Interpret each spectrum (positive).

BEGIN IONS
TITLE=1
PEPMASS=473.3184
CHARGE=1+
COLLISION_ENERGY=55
361.1937 55 C21H30O3P+
305.1304 297
304.8780 87
250.0712 49
249.0678 999 C13H14O3P+
202.1786 131
179.0856 38
178.0781 42
173.0365 180 C7H10O3P+
147.1174 41 C11H15+
91.0549 27
57.0707 179 C4H9+
END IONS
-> C29H46O3P+; most likely C29H45O3P as [M+H]+. No structure assigned. Likely class: Benzene and substituted derivatives. It comes off at 13.8 min.
Structure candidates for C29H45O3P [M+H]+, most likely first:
CC(C)(C)c1ccc(OP(C)(=O)Oc2ccc(C(C)(C)C)cc2C(C)(C)C)c(C(C)(C)C)c1: 0.26
bis(2,4-ditert-butylphenyl) methyl phosphite, COP(Oc1ccc(C(C)(C)C)cc1C(C)(C)C)Oc1ccc(C(C)(C)C)cc1C(C)(C)C: 0.17
Cc1cc(C(C)(C)C)c(OP(O)Oc2ccc(C(C)(C)C)cc2C(C)(C)C)c(C(C)(C)C)c1: 0.05
not listed: 0.52

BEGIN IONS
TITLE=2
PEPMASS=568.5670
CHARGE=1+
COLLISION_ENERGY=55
312.3266 673 C20H42NO+
311.2947 651
284.2953 455 C18H38NO+
284.2664 140
283.2636 999 C18H35O2+
179.0866 279
178.0778 213
102.0919 813
95.0863 235 C7H11+
88.0764 792
85.1018 195 C6H13+
81.0706 225 C6H9+
71.0863 399 C5H11+
70.0659 685
69.0707 181 C5H9+
67.0550 168 C5H7+
57.0708 753 C4H9+
55.0551 186 C4H7+
END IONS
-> Composition C36H74NO3+; not identified further. It comes off at 13.8 min.

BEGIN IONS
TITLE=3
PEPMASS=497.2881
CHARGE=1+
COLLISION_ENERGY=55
454.4265 280
304.8708 832
228.9554 400
218.7586 295
203.9506 565
203.9392 746
179.0857 999 C14H11+
178.0780 881 C14H10+•
136.8617 257
109.1013 265 C8H13+
95.0861 333 C7H11+
83.0862 260 C6H11+
81.0706 519 C6H9+
71.0864 555 C5H11+
69.0707 449 C5H9+
67.0551 400 C5H7+
58.0741 334
57.0708 801 C4H9+
END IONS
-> C25H46KO7+; most likely C25H46O7 as [M+K]+. No structure assigned. This ion alone may not settle the call. It comes off at 13.8 min.

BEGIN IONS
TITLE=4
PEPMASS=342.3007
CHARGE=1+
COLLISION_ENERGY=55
340.1219 783
327.1130 626
311.8722 185
304.8662 557
296.2958 350 C19H38NO+
268.3004 270 C18H38N+
224.0896 184
139.0032 213
116.0533 200
93.0707 261 C7H9+
86.0608 999 C4H8NO+
69.0707 472 C5H9+
67.0551 362 C5H7+
64.9705 159
62.8917 186
57.0708 391 C4H9+
55.0551 220 C4H7+
END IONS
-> Composition C20H40NO3+; not identified further. It comes off at 13.8 min.
Structure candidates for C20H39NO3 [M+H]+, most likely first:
N-octadecanoyl-glycine, CCCCCCCCCCCCCCCCCC(=O)NCC(=O)O: 0.07
tetradecyl 4-acetamidobutanoate, CCCCCCCCCCCCCCOC(=O)CCCNC(C)=O: 0.05
not listed: 0.88

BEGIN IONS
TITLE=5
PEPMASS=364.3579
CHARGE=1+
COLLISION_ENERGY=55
304.8730 650
293.8142 298
259.3005 346
207.0907 838
167.0377 309
121.1016 393 C9H13+
120.9836 263
109.1018 519 C8H13+
95.0861 999 C7H11+
83.0862 553 C6H11+
81.0706 867 C6H9+
69.0707 678 C5H9+
67.0551 946 C5H7+
57.0708 317 C4H9+
57.0551 260
55.0551 690 C4H7+
51.9063 331
END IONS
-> Composition C24H46NO+; not identified further. It comes off at 13.8 min.

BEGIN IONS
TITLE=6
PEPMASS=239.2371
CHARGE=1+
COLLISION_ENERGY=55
209.2545 39
196.0760 51
109.1017 104 C8H13+
97.1022 27
96.9168 27
95.0862 479 C7H11+
93.0705 67 C7H9+
85.1020 81 C6H13+
85.0656 27
83.0863 162 C6H11+
81.0706 464 C6H9+
71.0863 375 C5H11+
70.9674 28
69.0707 153 C5H9+
67.0550 532 C5H7+
57.0707 999 C4H9+
55.0551 305 C4H7+
53.0032 79
END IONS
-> Composition C16H31O+; not identified further. Likely class: Fatty Acyls. It comes off at 13.8 min.

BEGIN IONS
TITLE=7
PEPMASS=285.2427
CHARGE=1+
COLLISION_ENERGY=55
253.0783 116
171.0141 165
98.1050 180
97.1017 226 C7H13+
95.0860 430 C7H11+
93.0704 179 C7H9+
85.1018 139 C6H13+
84.0897 251
83.0861 336 C6H11+
81.0704 300 C6H9+
71.0862 406 C5H11+
70.0740 388
69.0707 573 C5H9+
67.0549 283 C5H7+
57.0707 999 C4H9+
57.0343 244 C3H5O+
56.0584 225
55.0550 371 C4H7+
END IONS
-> Composition C17H33O3+; not identified further. It comes off at 13.8 min.

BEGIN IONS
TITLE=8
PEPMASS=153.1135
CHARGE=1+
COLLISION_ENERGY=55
153.1137 999 precursor
136.0872 171 C7H10N3+
126.1029 254 C6H12N3+
112.0873 374 C5H10N3+
111.0921 180 C6H11N2+
111.0795 144
110.0717 226 C5H8N3+
109.0765 96 C6H9N2+
98.0717 85 C4H8N3+
95.0610 184 C5H7N2+
85.0767 104 C4H9N2+
84.0814 71 C5H10N+
83.0610 82 C4H7N2+
72.0815 232 C4H10N+
70.0659 221 C4H8N+
69.0455 82 C3H5N2+
68.0502 104 C4H6N+
55.0551 96 C4H7+
END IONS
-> Composition C7H13N4+; not identified further. It comes off at 13.9 min.

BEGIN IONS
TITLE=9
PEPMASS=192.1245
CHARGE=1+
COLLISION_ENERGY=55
192.1242 517 precursor
165.1136 332 C8H13N4+
165.0701 337
151.0978 426 C7H11N4+
150.1027 448 C8H12N3+
136.0871 278 C7H10N3+
133.0761 612 C8H9N2+
133.0648 356 C7H7N3+•
124.0872 353 C6H10N3+
122.0714 494 C6H8N3+
111.0796 299
110.0718 999 C5H8N3+
109.0763 406 C6H9N2+
107.0608 285 C6H7N2+
105.0703 409
95.0609 282 C5H7N2+
81.0454 327 C4H5N2+
68.0502 295 C4H6N+
END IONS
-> Composition C9H14N5+; not identified further. It comes off at 13.9 min.

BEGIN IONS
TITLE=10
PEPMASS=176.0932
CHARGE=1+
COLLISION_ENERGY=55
176.0932 273 precursor
158.0716 166
149.0823 320 C7H9N4+
136.0746 999 C6H8N4+•
135.0794 330 C7H9N3+•
135.0668 744 C6H7N4+
134.0716 780 C7H8N3+
133.0761 158
122.0718 291 C6H8N3+
109.0764 205 C6H9N2+
108.0563 157 C5H6N3+
107.0609 241 C6H7N2+
95.0609 218 C5H7N2+
93.0705 157
93.0453 515 C5H5N2+
81.0453 205 C4H5N2+
80.0502 156 C5H6N+
67.0550 182 C5H7+
END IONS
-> Composition C8H10N5+; not identified further. It comes off at 13.9 min.

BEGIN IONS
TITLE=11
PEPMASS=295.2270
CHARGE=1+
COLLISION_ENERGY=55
295.2270 999 precursor
153.0548 56 C8H9O3+
141.0547 47 C7H9O3+
140.0468 149 C7H8O3+•
127.0392 42 C6H7O3+
105.0703 43 C8H9+
98.0606 83
95.0861 78 C7H11+
95.0496 62 C6H7O+
94.0656 38
91.0548 39 C7H7+
81.0705 95 C6H9+
79.0548 55 C6H7+
71.0863 50 C5H11+
69.0707 90 C5H9+
67.0550 91 C5H7+
57.0708 78 C4H9+
55.0551 99 C4H7+
END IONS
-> C18H31O3+; most likely C18H30O3 as [M+H]+. No structure assigned. It comes off at 14.0 min.
Structure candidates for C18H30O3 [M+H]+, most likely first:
CCCCCCCCCCCCc1cc(OC)cc(=O)o1 (in silico): 0.08
4-hydroxy-6-(11-methyldodecyl)-pyran-2-one, CC(C)CCCCCCCCCCc1cc(O)cc(=O)o1: 0.04
not listed: 0.88

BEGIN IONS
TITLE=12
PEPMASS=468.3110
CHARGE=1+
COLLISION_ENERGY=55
336.3629 53
266.8257 56
228.1967 99 C13H26NO2+
212.7900 63
187.0753 97
184.2066 153 C12H26N+
179.0859 999 C14H11+
178.0783 531 C14H10+•
130.1387 54
101.8509 58
88.0399 65 C3H6NO2+
71.0864 73 C5H11+
67.0550 92 C5H7+
60.9574 55
60.8935 54
57.0343 56 C3H5O+
55.0552 54 C4H7+
50.9409 53
END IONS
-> Composition C29H42NO4+; not identified further. It comes off at 14.1 min.

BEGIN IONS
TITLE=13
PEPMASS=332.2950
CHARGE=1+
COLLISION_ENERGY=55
332.2948 999 precursor
189.1642 109 C14H21+
177.1639 90 C13H21+
163.1480 76 C12H19+
135.1171 81 C10H15+
133.1015 68 C10H13+
123.1171 97 C9H15+
121.1016 135 C9H13+
109.1016 165 C8H13+
107.0859 143 C8H11+
105.0704 149 C8H9+
97.1017 63 C7H13+
95.0861 236 C7H11+
93.0704 131 C7H9+
81.0705 210 C6H9+
72.0451 94 C3H6NO+
69.0706 99 C5H9+
67.0550 88 C5H7+
END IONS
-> Composition C22H38NO+; not identified further. Likely class: Prenol lipids. It comes off at 14.2 min.

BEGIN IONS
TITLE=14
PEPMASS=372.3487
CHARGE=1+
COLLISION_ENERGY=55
354.3370 53
311.2939 138
304.8730 62
286.0094 70
269.9790 91
268.9783 59
196.9743 51
196.0751 66
165.0700 52
114.0735 61
106.0867 999 C4H12NO2+
91.0580 330
88.0763 841 C4H10NO+
81.0705 73 C6H9+
73.0475 118
71.0863 58 C5H11+
70.0659 486 C4H8N+
57.0707 107 C4H9+
END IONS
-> C22H46NO3+; most likely C22H45NO3 as [M+H]+. No structure assigned. Likely class: Fatty Acyls. It comes off at 14.2 min.
Structure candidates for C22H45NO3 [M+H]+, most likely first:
N,N-bis(2-hydroxyethyl)octadecanamide, CCCCCCCCCCCCCCCCCC(=O)N(CCO)CCO: 0.49
not listed: 0.51

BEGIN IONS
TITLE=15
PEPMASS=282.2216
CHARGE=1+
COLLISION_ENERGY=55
282.2219 526 precursor
211.1359 109 C15H17N+•
210.1280 93 C15H16N+
135.1001 39
134.0966 999 C9H12N+
107.0860 26
100.0762 31
97.1018 59 C7H13+
97.0653 37
95.0862 45 C7H11+
93.0705 47 C7H9+
83.0862 96 C6H11+
81.0706 52 C6H9+
71.0863 34
69.0706 140 C5H9+
67.0550 31
57.0707 102 C4H9+
55.0551 87 C4H7+
END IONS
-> Composition C20H28N+; not identified further. It comes off at 14.2 min.
Structure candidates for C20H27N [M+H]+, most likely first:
DBDPA, CC(C)(C)c1ccc(Nc2ccc(C(C)(C)C)cc2)cc1: 0.10
N-phenyl-4-(2,4,4-trimethylpentan-2-yl)aniline, CC(C)(C)CC(C)(C)c1ccc(Nc2ccccc2)cc1: 0.05
not listed: 0.85

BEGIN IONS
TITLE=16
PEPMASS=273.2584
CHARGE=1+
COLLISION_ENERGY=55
161.1326 305 C12H17+
149.1327 291 C11H17+
147.1168 331 C11H15+
135.1170 359 C10H15+
133.1013 336 C10H13+
123.1172 263 C9H15+
121.1015 562 C9H13+
119.0858 270 C9H11+
109.1018 670 C8H13+
107.0860 797 C8H11+
105.0702 317 C8H9+
95.0861 999 C7H11+
93.0705 514 C7H9+
81.0705 999 C6H9+
79.0550 191 C6H7+
69.0706 480 C5H9+
67.0550 325 C5H7+
55.0551 248 C4H7+
END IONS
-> Composition C20H33+; not identified further. It comes off at 14.2 min.

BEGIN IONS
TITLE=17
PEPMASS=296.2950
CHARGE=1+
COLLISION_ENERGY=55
135.1171 168 C10H15+
121.1015 181 C9H13+
114.0918 140 C6H12NO+
111.0810 160 C7H11O+
109.1017 145 C8H13+
107.0858 203 C8H11+
97.1018 500 C7H13+
97.0654 207 C6H9O+
95.0862 396 C7H11+
93.0705 283 C7H9+
83.0862 668 C6H11+
81.0706 421 C6H9+
79.0550 175 C6H7+
71.0862 280 C5H11+
69.0707 999 C5H9+
67.0550 322 C5H7+
57.0707 716 C4H9+
55.0551 681 C4H7+
END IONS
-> Composition C19H38NO+; not identified further. Likely class: Fatty Acyls. It comes off at 14.2 min.

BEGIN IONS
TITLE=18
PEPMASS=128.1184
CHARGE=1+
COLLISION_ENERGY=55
128.1185 346 precursor
111.0922 999 C6H11N2+
100.0873 72 C4H10N3+
98.0719 94 C4H8N3+
86.0973 78 C5H12N+
86.0608 358
85.0767 52 C4H9N2+
83.0862 94
83.0612 59 C4H7N2+
72.0816 111 C4H10N+
70.0659 607 C4H8N+
69.0707 131 C5H9+
68.0503 49 C4H6N+
59.0613 89 C2H7N2+
58.0660 284 C3H8N+
57.0457 46 C2H5N2+
56.0504 60 C3H6N+
55.0551 99 C4H7+
END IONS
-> Composition C6H14N3+; not identified further. It comes off at 14.3 min.
Structure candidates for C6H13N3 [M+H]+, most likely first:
3-(3-aminopropylamino)propanenitrile, N#CCCNCCCN: 0.05
(2-methyl-1,4,5,6-tetrahydropyrimidin-6-yl)methanamine, CC1=NCCC(CN)N1: 0.05
not listed: 0.90

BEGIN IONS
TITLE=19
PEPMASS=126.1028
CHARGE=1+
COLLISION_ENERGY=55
126.1029 999 precursor
111.0796 104
109.0765 321 C6H9N2+
98.0719 133 C4H8N3+
97.0767 98 C5H9N2+
86.0845 70
85.0767 392 C4H9N2+
84.0814 322 C5H10N+
83.0862 75
83.0612 95 C4H7N2+
82.0658 165 C5H8N+
81.0706 151
81.0455 145 C4H5N2+
70.0659 112 C4H8N+
68.0502 691 C4H6N+
59.0612 378 C2H7N2+
58.0660 125 C3H8N+
56.0504 134 C3H6N+
END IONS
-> Composition C6H12N3+; not identified further. It comes off at 14.4 min.

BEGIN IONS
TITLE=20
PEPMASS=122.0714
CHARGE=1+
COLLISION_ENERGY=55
122.0716 999 precursor
107.0736 16
105.0453 28 C6H5N2+
104.0581 17
103.0547 66
96.0562 22 C4H6N3+
95.0609 73 C5H7N2+
95.0498 74
93.0704 47
91.0548 50
82.0532 58
81.0705 25
81.0454 159 C4H5N2+
79.0548 27
70.0660 15
68.0502 21 C4H6N+
65.0394 29 C5H5+
54.0347 57 C3H4N+
END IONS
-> Composition C6H8N3+; not identified further. It comes off at 14.4 min.

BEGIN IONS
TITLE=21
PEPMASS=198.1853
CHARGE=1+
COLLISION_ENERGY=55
163.1485 182
121.1015 227 C9H13+
111.0808 194 C7H11O+
107.0860 311 C8H11+
100.0762 211 C5H10NO+
97.1017 489 C7H13+
97.0654 276 C6H9O+
95.0860 292 C7H11+
93.0705 276 C7H9+
86.0606 259 C4H8NO+
83.0862 999 C6H11+
81.0705 342 C6H9+
79.0550 151 C6H7+
71.0863 165 C5H11+
69.0706 800 C5H9+
67.0550 186 C5H7+
57.0707 482 C4H9+
55.0551 987 C4H7+
END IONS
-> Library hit: Azacyclotridecan-2-one; C12H23NO; [M+H]+; O=C1CCCCCCCCCCCN1. Could also be N-Octyl-2-pyrrolidone (CCCCCCCCN1CCCC1=O). It comes off at 14.4 min.

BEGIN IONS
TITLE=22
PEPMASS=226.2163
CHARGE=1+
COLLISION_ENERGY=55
173.1327 161
131.0858 438
121.1015 206 C9H13+
109.1016 142 C8H13+
107.0860 491 C8H11+
105.0703 148 C8H9+
97.1017 151 C7H13+
97.0655 179 C6H9O+
95.0861 785 C7H11+
93.0705 591 C7H9+
91.0548 243 C7H7+
83.0862 413 C6H11+
81.0705 999 C6H9+
79.0549 574 C6H7+
69.0707 496 C5H9+
67.0550 637 C5H7+
57.0707 148 C4H9+
55.0551 501 C4H7+
END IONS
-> Composition C14H28NO+; not identified further. It comes off at 14.4 min.

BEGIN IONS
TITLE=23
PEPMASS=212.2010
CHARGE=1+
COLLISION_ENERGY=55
121.1013 167
111.0808 141 C7H11O+
109.1017 175 C8H13+
107.0860 203 C8H11+
100.0762 178 C5H10NO+
97.1017 457 C7H13+
97.0652 127 C6H9O+
95.0861 482 C7H11+
93.0705 314 C7H9+
86.0607 201 C4H8NO+
83.0862 537 C6H11+
81.0705 376 C6H9+
79.0549 188 C6H7+
71.0863 190 C5H11+
69.0706 999 C5H9+
67.0550 350 C5H7+
57.0707 397 C4H9+
55.0551 761 C4H7+
END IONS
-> Composition C13H26NO+; not identified further. It comes off at 14.4 min.

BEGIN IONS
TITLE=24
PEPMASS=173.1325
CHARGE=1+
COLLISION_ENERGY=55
173.1327 375 precursor
171.1170 32
145.1013 251 C11H13+
132.0891 37
131.0857 999 C10H11+
129.0701 38
119.0859 74 C9H11+
117.0703 145 C9H9+
116.0626 20
105.0703 139 C8H9+
95.0861 23
93.0704 64 C7H9+
91.0548 207 C7H7+
81.0706 53 C6H9+
79.0549 60 C6H7+
67.0550 46 C5H7+
END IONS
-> Composition C13H17+; not identified further. It comes off at 14.4 min.

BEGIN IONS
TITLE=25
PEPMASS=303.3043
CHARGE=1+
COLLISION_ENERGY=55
163.1483 67 C12H19+
149.1326 225 C11H17+
135.1170 487 C10H15+
123.1171 89 C9H15+
121.1015 643 C9H13+
109.1016 278 C8H13+
107.0860 634 C8H11+
97.1017 86 C7H13+
95.0861 744 C7H11+
93.0704 999 C7H9+
91.0548 143 C7H7+
83.0862 135 C6H11+
81.0705 796 C6H9+
79.0549 622 C6H7+
69.0706 253 C5H9+
67.0550 637 C5H7+
57.0707 114 C4H9+
55.0551 222 C4H7+
END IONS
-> Composition C22H39+; not identified further. It comes off at 14.5 min.
Structure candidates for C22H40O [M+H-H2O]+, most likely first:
2-ethyl-3-[(2Z,5Z)-octadeca-2,5-dienyl]oxirane, CCCCCCCCCCCCC=CCC=CCC1OC1CC: 0.05
CCC=CCC=CCC=CC(O)CCCCCCCCCCC (in silico): 0.03
2-dodecyl-3-[(2Z,5Z)-octa-2,5-dienyl]oxirane, CCC=CCC=CCC1OC1CCCCCCCCCCCC: 0.03
not listed: 0.89

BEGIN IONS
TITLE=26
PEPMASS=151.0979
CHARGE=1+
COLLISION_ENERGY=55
151.0981 309 precursor
134.0714 74 C7H8N3+
124.0872 131 C6H10N3+
111.0795 999
110.0841 98
110.0717 364 C5H8N3+
109.0766 177 C6H9N2+
96.0562 53 C4H6N3+
95.0862 51
95.0610 46 C5H7N2+
93.0453 44 C5H5N2+
84.0562 34
83.0609 96 C4H7N2+
82.0658 81 C5H8N+
81.0706 63
69.0456 75 C3H5N2+
68.0503 130 C4H6N+
67.0550 54 C5H7+
END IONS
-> Composition C7H11N4+; not identified further. It comes off at 14.5 min.

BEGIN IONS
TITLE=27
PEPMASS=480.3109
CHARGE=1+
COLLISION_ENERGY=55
240.2322 41
228.2320 61
212.2372 24
180.0893 54
179.0858 999 C14H11+
178.0779 535 C14H10+•
95.0860 23
57.0707 21
56.0503 24
END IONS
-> Composition C30H42NO4+; not identified further. It comes off at 14.7 min.

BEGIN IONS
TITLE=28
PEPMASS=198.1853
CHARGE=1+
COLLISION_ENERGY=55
163.1484 156
156.1746 157 C10H22N+
121.1015 168 C9H13+
114.0918 157 C6H12NO+
111.0808 164 C7H11O+
107.0861 300 C8H11+
100.0763 240 C5H10NO+
97.1017 502 C7H13+
97.0651 213 C6H9O+
95.0862 272 C7H11+
93.0704 195 C7H9+
86.0607 245 C4H8NO+
83.0862 999 C6H11+
81.0706 323 C6H9+
69.0706 764 C5H9+
67.0550 142 C5H7+
57.0707 459 C4H9+
55.0551 871 C4H7+
END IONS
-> Putatively Azacyclotridecan-2-one (C12H23NO, [M+H]+): O=C1CCCCCCCCCCCN1 The isomer N-Octyl-2-pyrrolidone (CCCCCCCCN1CCCC1=O) fits about as well. It comes off at 14.8 min.

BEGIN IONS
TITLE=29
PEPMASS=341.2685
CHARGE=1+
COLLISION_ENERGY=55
339.1167 193
109.1016 186 C8H13+
98.1051 193
97.1017 251 C7H13+
95.0861 430 C7H11+
93.0705 188 C7H9+
84.0897 311
83.0862 397 C6H11+
82.0739 231
81.0706 357 C6H9+
71.0864 388 C5H11+
70.0740 471
69.0706 851 C5H9+
67.0550 276 C5H7+
58.0741 243
57.0707 999 C4H9+
56.0584 250
55.0551 572 C4H7+
END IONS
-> Composition C20H37O4+; not identified further. It comes off at 14.8 min.

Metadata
Sample origin: Bacteroides fragilis
MS platform: Thermo Q-Exactive HF
Time: 24 h
Method: Fmoc-derivatization-LC-HRMS
Material: microbial cells
Strain: ATCC 25285
Treatment: 13C-labelled inulin tracer
This injection: sample source: Bacteroides fragilis cells
Dataset: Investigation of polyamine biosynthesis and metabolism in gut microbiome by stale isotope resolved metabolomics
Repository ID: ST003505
